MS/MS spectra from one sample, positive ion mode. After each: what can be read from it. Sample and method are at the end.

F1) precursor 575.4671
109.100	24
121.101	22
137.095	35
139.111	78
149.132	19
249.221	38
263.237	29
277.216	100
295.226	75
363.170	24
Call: C36H63O5+; most likely C36H62O5 as [M+H]+. No structure assigned. It comes off at 10.5 min.
Annotated peaks: 109.100 = C8H13+ | 121.101 = C9H13+ | 137.095 = C9H13O+ | 139.111 = C9H15O+ | 149.132 = C11H17+ | 249.221 = C17H29O+ | 263.237 = C18H31O+ | 277.216 = C18H29O2+ | 295.226 = C18H31O3+

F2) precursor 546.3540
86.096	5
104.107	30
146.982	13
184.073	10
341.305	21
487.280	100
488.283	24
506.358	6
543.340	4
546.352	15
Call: Level 3: C26H54NO7P | [M+Na]+ | LPC 18:0 or isomer. The spectrum gives chain length, not branching or attachment site. It comes off at 7.7 min.
Annotated peaks: 86.096 = C5H12N+ | 104.107 = C5H14NO+ | 146.982 = C2H5NaO4P+ | 341.305 = C21H41O3+ | 487.280 = C23H45NaO7P+ loss of C3H9N | 546.352 = C26H54NNaO7P+ precursor

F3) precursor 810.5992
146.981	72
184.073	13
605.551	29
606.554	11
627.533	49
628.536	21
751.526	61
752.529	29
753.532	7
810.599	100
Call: The ion is C44H86NNaO8P+. Class: Glycerophospholipids. It comes off at 8.6 min.
Annotated peaks: 146.981 = C2H5NaO4P+ | 605.551 = C39H73O4+ | 751.526 = C41H77NaO8P+ loss of C3H9N | 810.599 = C44H86NNaO8P+ precursor

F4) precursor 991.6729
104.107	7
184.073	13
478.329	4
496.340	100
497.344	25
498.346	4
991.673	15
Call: The ion is C48H101N2O14P2+. It comes off at 7.0 min.
Annotated peaks: 104.107 = C5H14NO+ | 184.073 = C5H15NO4P+ | 991.673 = C48H101N2O14P2+ precursor

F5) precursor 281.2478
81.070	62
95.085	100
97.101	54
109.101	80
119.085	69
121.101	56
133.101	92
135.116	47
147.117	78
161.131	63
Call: The ion is C18H33O2+. It comes off at 8.6 min.
Annotated peaks: 81.070 = C6H9+ | 95.085 = C7H11+ | 97.101 = C7H13+ | 109.101 = C8H13+ | 119.085 = C9H11+ | 121.101 = C9H13+ | 133.101 = C10H13+ | 135.116 = C10H15+ | 147.117 = C11H15+

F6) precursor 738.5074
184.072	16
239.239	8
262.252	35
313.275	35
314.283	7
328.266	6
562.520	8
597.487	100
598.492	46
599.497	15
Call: The ion is C41H73NO8P+. Class: Glycerophospholipids. It comes off at 10.6 min.
Annotated peaks: 184.072 = C9H12O4+• | 262.252 = C18H32N+ | 313.275 = C19H37O3+ | 314.283 = C22H36N+ | 562.520 = C36H68NO3+ | 597.487 = C39H65O4+

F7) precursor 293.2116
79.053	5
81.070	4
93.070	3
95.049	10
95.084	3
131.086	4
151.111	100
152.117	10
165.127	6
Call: The ion is C18H29O3+. It comes off at 10.8 min.
Annotated peaks: 79.053 = C6H7+ | 81.070 = C6H9+ | 95.049 = C6H7O+ | 131.086 = C10H11+ | 151.111 = C10H15O+ | 165.127 = C11H17O+
Candidates for C18H28O3 [M+H]+, with the chance of each: CCCCCc1ccc(C=CCCCCCCC(=O)O)o1 (in silico) (12%) | none of these (88%)

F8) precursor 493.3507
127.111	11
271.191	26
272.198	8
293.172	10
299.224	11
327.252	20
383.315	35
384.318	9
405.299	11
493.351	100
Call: C27H50NaO6+; most likely C27H50O6 as [M+Na]+. No structure assigned. It comes off at 10.4 min.
Annotated peaks: 127.111 = C8H15O+ | 271.191 = C15H27O4+ | 293.172 = C15H26NaO4+ | 327.252 = C19H35O4+ | 383.315 = C23H43O4+ | 405.299 = C25H41O4+ loss of C2H9NaO2 | 493.351 = C27H50NaO6+ precursor

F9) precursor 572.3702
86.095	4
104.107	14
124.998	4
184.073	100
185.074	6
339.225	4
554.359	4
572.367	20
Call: LPC 22:4, C30H54NO7P, [M+H]+; lysophosphatidylcholine by its class-specific fragments. It comes off at 7.3 min.
Annotated peaks: 104.107 = C5H14NO+ | 184.073 = C5H15NO4P+ | 554.359 = C30H53NO6P+ loss of H2O | 572.367 = C30H55NO7P+ precursor

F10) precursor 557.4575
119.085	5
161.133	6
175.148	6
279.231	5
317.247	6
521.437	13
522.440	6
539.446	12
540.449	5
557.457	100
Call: Ion formula probably C36H61O4+. It comes off at 7.1 min.
Annotated peaks: 119.085 = C9H11+ | 161.133 = C12H17+ | 175.148 = C13H19+ | 279.231 = C18H31O2+ | 317.247 = C21H33O2+ | 521.437 = C36H57O2+ loss of 2 H2O | 539.446 = C36H59O3+ loss of H2O | 557.457 = C36H61O4+ precursor

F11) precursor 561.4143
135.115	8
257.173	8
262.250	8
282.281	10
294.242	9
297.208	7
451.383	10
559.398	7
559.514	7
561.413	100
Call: No confident match or formula. It comes off at 11.1 min.

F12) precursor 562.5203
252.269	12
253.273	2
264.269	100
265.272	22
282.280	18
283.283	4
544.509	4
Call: Head-group and chain ions give ceramide: Cer 18:1;O2/18:2, C36H67NO3, [M+H]+. Double-bond positions are not determined. It comes off at 11.0 min.
Annotated peaks: 252.269 = C17H34N+ | 264.269 = C18H34N+ | 282.280 = C18H36NO+

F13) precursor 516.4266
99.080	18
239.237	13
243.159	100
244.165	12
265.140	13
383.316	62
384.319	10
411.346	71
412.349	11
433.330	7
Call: C29H58NO6+; most likely C29H54O6 as [M+NH4]+. No structure assigned. It comes off at 10.9 min.
Annotated peaks: 99.080 = C6H11O+ | 239.237 = C16H31O+ | 243.159 = C13H23O4+ | 383.316 = C23H43O4+ | 411.346 = C25H47O4+

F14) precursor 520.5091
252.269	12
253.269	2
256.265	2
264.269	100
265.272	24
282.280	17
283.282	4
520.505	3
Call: Fragments are those of a ceramide. Mass fits Cer 18:1;O2/16:0, C34H67NO3, as [M+H-H2O]+. Double-bond positions are not determined. It comes off at 11.4 min.
Annotated peaks: 252.269 = C17H34N+ | 264.269 = C18H34N+ | 520.505 = C34H66NO2+ precursor

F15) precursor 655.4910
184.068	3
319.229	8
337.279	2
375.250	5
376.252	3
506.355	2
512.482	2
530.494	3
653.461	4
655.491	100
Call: Not annotated. It comes off at 10.5 min.

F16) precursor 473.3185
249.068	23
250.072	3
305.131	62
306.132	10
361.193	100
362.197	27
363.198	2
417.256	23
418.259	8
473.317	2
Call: C29H46O3P+; most likely C29H45O3P as [M+H]+. No structure assigned. It comes off at 9.8 min.
Annotated peaks: 249.068 = C13H14O3P+ | 305.131 = C17H22O3P+ | 361.193 = C21H30O3P+ | 417.256 = C25H38O3P+ loss of C4H8 | 473.317 = C29H46O3P+ precursor
Candidates for C29H45O3P [M+H]+, with the chance of each: CC(C)(C)c1ccc(OP(C)(=O)Oc2ccc(C(C)(C)C)cc2C(C)(C)C)c(C(C)(C)C)c1 (25%) | bis(2,4-ditert-butylphenyl) methyl phosphite, COP(Oc1ccc(C(C)(C)C)cc1C(C)(C)C)Oc1ccc(C(C)(C)C)cc1C(C)(C)C (14%) | Cc1cc(C(C)(C)C)c(OP(O)Oc2ccc(C(C)(C)C)cc2C(C)(C)C)c(C(C)(C)C)c1 (11%) | none of these (50%)

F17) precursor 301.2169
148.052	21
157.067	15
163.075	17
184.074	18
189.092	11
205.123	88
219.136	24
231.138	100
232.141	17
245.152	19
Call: The ion is C20H29O2+. It comes off at 7.5 min.
Annotated peaks: 148.052 = C9H8O2+• | 163.075 = C10H11O2+ | 189.092 = C12H13O2+ | 205.123 = C13H17O2+ loss of C7H12 | 231.138 = C15H19O2+ loss of C5H10 | 245.152 = C16H21O2+ loss of C4H8
Candidates for C20H28O2 [M+H]+, with the chance of each: C=C(C)c1cc2c(c(OC)c1O)C1(C)CCCC(C)(C)C1C2 (9%) | COc1c(C(C)C)cc2c(c1O)C1=C(CC2)C(C)(C)CCC1 (in silico) (3%) | none of these (88%)

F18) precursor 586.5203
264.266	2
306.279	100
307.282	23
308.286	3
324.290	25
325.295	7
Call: C38H68NO3+; most likely C38H67NO3 as [M+H]+. No structure assigned. It comes off at 11.4 min.
Annotated peaks: 306.279 = C20H36NO+ | 324.290 = C20H38NO2+
Candidates for C38H67NO3 [M+H]+, with the chance of each: CCCCCC=CCC=CCCCCCCCC(=O)NCCOC(=O)CCCCCCCC=CCC=CCCCCC (in silico) (18%) | CCCCCC=CCC=CCCCCCCCC(=O)N(CCO)C(=O)CCCCCCCC=CCC=CCCCCC (4%) | none of these (78%)

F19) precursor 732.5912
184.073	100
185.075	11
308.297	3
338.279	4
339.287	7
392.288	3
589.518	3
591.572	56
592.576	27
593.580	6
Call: The ion is C41H83NO7P+. It comes off at 10.4 min.
Annotated peaks: 184.073 = C5H15NO4P+ | 591.572 = C39H75O3+

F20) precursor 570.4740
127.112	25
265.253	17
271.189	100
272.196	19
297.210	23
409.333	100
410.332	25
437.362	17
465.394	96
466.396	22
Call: Lipid: TG 30:1 (C33H60O6, [M+NH4]+). Only the total of carbons and double bonds is known. It comes off at 11.4 min.
Annotated peaks: 127.112 = C8H15O+ | 265.253 = C18H33O+ | 271.189 = C15H27O4+ | 437.362 = C27H49O4+ | 465.394 = C29H53O4+

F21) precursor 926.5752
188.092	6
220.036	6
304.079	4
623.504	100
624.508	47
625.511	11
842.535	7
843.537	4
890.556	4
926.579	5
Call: The ion is C49H85NO13P+. Class: Glycerophospholipids. It comes off at 10.4 min.
Annotated peaks: 188.092 = C8H14NO4+ | 220.036 = C7H11NO5P+ | 623.504 = C41H67O4+ | 926.579 = C49H85NO13P+ precursor

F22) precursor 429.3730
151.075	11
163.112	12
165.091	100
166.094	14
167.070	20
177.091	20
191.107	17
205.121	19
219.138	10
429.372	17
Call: Ion formula probably C29H49O2+. It comes off at 10.7 min.
Annotated peaks: 151.075 = C9H11O2+ | 163.112 = C11H15O+ | 165.091 = C10H13O2+ | 177.091 = C11H13O2+ | 191.107 = C12H15O2+ | 205.121 = C13H17O2+ | 219.138 = C14H19O2+ | 429.372 = C29H49O2+ precursor

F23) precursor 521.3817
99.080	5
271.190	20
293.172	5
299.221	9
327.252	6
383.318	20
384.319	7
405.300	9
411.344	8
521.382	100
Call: C29H54NaO6+; most likely C29H54O6 as [M+Na]+. No structure assigned. It comes off at 10.8 min.
Annotated peaks: 99.080 = C6H11O+ | 271.190 = C15H27O4+ | 293.172 = C15H26NaO4+ | 299.221 = C17H31O4+ | 327.252 = C19H35O4+ | 521.382 = C29H54NaO6+ precursor

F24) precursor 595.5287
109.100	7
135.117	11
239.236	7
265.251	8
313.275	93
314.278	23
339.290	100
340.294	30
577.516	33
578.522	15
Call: Ion formula probably C37H71O5+. It comes off at 11.0 min.
Annotated peaks: 109.100 = C8H13+ | 135.117 = C10H15+ | 239.236 = C16H31O+ | 265.251 = C18H33O+ | 313.275 = C19H37O3+ | 339.290 = C21H39O3+ | 577.516 = C37H69O4+ loss of H2O

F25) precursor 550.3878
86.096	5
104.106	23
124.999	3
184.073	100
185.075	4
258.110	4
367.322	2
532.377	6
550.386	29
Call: Lipid: LPC 20:1 (C28H56NO7P, [M+H]+). It comes off at 7.8 min.
Annotated peaks: 86.096 = C5H12N+ | 104.106 = C5H14NO+ | 184.073 = C5H15NO4P+ | 532.377 = C28H55NO6P+ loss of H2O | 550.386 = C28H57NO7P+ precursor

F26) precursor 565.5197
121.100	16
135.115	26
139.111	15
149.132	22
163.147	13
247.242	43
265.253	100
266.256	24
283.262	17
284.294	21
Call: The ion is C36H69O4+. It comes off at 9.0 min.
Annotated peaks: 121.100 = C9H13+ | 139.111 = C9H15O+ | 149.132 = C11H17+ | 247.242 = C18H31+ | 265.253 = C18H33O+ | 283.262 = C18H35O2+

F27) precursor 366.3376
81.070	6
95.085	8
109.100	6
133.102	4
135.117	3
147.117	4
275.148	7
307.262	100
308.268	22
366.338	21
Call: C23H44NO2+; most likely C23H44NO2 as [M]+. No structure assigned. It comes off at 7.5 min.
Annotated peaks: 81.070 = C6H9+ | 95.085 = C7H11+ | 307.262 = C20H35O2+ loss of C3H9N | 366.338 = C23H44NO2+ precursor

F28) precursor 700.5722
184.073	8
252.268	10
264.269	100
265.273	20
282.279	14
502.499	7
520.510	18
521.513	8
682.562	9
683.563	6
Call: hexosylceramide; HexCer 18:1;O2/16:0; C40H77NO8; [M+H]+. It comes off at 10.5 min.
Annotated peaks: 252.268 = C17H34N+ | 264.269 = C18H34N+ | 282.279 = C18H36NO+ | 502.499 = C34H64NO+ | 520.510 = C34H66NO2+ | 682.562 = C40H76NO7+ loss of H2O

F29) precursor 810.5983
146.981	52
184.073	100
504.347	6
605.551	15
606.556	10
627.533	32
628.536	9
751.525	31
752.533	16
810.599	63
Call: The ion is C44H86NNaO8P+. It comes off at 8.2 min.
Annotated peaks: 146.981 = C2H5NaO4P+ | 504.347 = C26H51NO6P+ | 605.551 = C39H73O4+ | 751.525 = C41H77NaO8P+ loss of C3H9N | 810.599 = C44H86NNaO8P+ precursor

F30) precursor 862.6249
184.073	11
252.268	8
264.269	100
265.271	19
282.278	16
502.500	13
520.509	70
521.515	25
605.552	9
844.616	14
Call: [M+H]+ of Hex2Cer 18:1;O2/16:0, C46H87NO13; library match, given at the level the spectrum supports. Double-bond positions are not determined. It comes off at 10.1 min.
Annotated peaks: 252.268 = C17H34N+ | 264.269 = C18H34N+ | 282.278 = C18H36NO+ | 502.500 = C34H64NO+ | 520.509 = C34H66NO2+ | 844.616 = C46H86NO12+ loss of H2O

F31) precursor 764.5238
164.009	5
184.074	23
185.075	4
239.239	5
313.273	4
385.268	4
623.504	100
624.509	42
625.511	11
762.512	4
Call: The ion is C43H75NO8P+. It comes off at 11.2 min.
Annotated peaks: 623.504 = C41H67O4+

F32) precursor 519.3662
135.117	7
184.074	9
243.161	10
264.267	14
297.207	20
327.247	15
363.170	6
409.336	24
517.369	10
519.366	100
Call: Not annotated. It comes off at 10.5 min.

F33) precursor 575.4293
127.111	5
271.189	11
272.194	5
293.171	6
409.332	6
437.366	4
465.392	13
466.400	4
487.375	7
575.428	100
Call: C33H60NaO6+; most likely C33H60O6 as [M+Na]+. No structure assigned. Class: Glycerolipids. It comes off at 11.3 min.
Annotated peaks: 127.111 = C8H15O+ | 271.189 = C15H27O4+ | 293.171 = C15H26NaO4+ | 409.332 = C25H45O4+ | 575.428 = C33H60NaO6+ precursor

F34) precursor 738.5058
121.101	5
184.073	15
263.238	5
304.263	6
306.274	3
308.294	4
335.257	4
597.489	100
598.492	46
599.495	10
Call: The ion is C41H73NO8P+. Class: Glycerophospholipids. It comes off at 10.1 min.
Annotated peaks: 121.101 = C9H13+ | 184.073 = C5H15NO4P+ | 304.263 = C20H34NO+ | 308.294 = C20H38NO+ | 597.489 = C39H65O4+

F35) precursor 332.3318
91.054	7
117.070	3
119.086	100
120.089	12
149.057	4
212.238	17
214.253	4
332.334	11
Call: The ion is C23H42N+. It comes off at 7.4 min.
Annotated peaks: 91.054 = C7H7+ | 119.086 = C9H11+ | 212.238 = C14H30N+ | 332.334 = C23H42N+ precursor

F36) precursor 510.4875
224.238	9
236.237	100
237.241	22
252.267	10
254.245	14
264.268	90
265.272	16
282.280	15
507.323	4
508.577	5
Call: Cer 32:1;O2, C32H63NO3, [M+H]+; ceramide by its class-specific fragments. It comes off at 10.8 min.
Annotated peaks: 236.237 = C16H30N+ | 252.267 = C17H34N+ | 264.268 = C18H34N+ | 282.280 = C18H36NO+

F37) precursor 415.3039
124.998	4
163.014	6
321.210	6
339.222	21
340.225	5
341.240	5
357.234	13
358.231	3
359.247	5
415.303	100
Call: No annotation. It comes off at 7.5 min.

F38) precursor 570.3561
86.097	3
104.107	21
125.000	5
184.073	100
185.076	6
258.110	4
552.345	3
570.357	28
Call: Level 3: LPC 22:5 | C30H52NO7P | [M+H]+. The chain is known only by its carbons and double bonds. It comes off at 7.1 min.
Annotated peaks: 104.107 = C5H14NO+ | 125.000 = C2H6O4P+ | 184.073 = C5H15NO4P+ | 570.357 = C30H53NO7P+ precursor

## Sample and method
Source given for the study: food metagenome
Instrument: maXis
Preparation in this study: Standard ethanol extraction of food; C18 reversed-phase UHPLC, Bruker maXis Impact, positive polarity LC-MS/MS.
Study design: Untargeted LC-MS/MS metabolomics of a plate of diverse complex food samples from the Global FoodOmics project. Each run is a different food item extracted with ethanol; no treatment comparison is designed.
Material: food
Extract: ethanol
Method: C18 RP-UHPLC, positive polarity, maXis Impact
Title: GFOP - Food - Plate9 complex
